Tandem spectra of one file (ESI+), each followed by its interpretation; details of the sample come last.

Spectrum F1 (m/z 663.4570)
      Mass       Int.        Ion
  158.9400         30
  240.9513         31
  283.2497         64
  309.2686         41
  311.2838         77
  363.1590         26
  383.1330         90
  439.1977        373
  440.2023         68
  441.2063         22
  495.2643        999 C30H40O4P+
  496.2685        384
  497.2679         35
  551.3298        477 C34H48O4P+
  552.3311        176
  553.3439         25
  607.3903        161 C38H56O4P+ loss of C4H8
  608.3888        112
  609.3900         35
  661.3541         43
  661.4859         22
  663.4633         86
Annotation: Level 2: Tris(2,4-di-tert-butylphenyl)phosphate | C42H63O4P | [M+H]+ | CC(C)(C)c1ccc(OP(=O)(Oc2ccc(C(C)(C)C)cc2C(C)(C)C)Oc2ccc(C(C)(C)C)cc2C(C)(C)C)c(C(C)(C)C)c1. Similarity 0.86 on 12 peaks. It comes off at 8.5 min.

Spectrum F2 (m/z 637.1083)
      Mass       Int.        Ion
  255.2126         43 C16H28FO+
  283.2420         30  C21H31+
  311.2858         29
  399.2843         25
  619.0995         33 C26H30BrF2O10+ loss of H2O
  637.1075        999 C26H32BrF2O11+ precursor
Annotation: C26H32BrF2O11+ fits the precursor and fragments; [M+H]+ of C26H31BrF2O11. Structure not assigned. It comes off at 5.6 min.

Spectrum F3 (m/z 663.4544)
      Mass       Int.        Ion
   90.9436         17
  181.0652         17
  283.2532         38
  311.2830         53
  327.0699         17
  383.1342         99
  384.1349         28
  439.1971        392
  440.2022        113
  441.2045         28
  495.2636        999
  496.2665        328
  497.2701         70
  551.3270        619 C34H48O4P+
  552.3318        194
  553.3321         69
  607.3922        262 C38H56O4P+ loss of C4H8
  608.3918        113
  609.3972         32
  661.3499         42
  661.4943         16
  663.4621         99
Annotation: Putatively Tris(2,4-di-tert-butylphenyl)phosphate (C42H63O4P, [M+H]+): CC(C)(C)c1ccc(OP(=O)(Oc2ccc(C(C)(C)C)cc2C(C)(C)C)Oc2ccc(C(C)(C)C)cc2C(C)(C)C)c(C(C)(C)C)c1. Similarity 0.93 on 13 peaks. It comes off at 8.4 min.

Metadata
Instrument: impact HD
Study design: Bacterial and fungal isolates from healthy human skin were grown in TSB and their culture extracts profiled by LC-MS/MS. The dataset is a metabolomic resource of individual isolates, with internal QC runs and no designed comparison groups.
Run type: pooled QC
Project: Human Skin Microbiome Isolates
Keywords: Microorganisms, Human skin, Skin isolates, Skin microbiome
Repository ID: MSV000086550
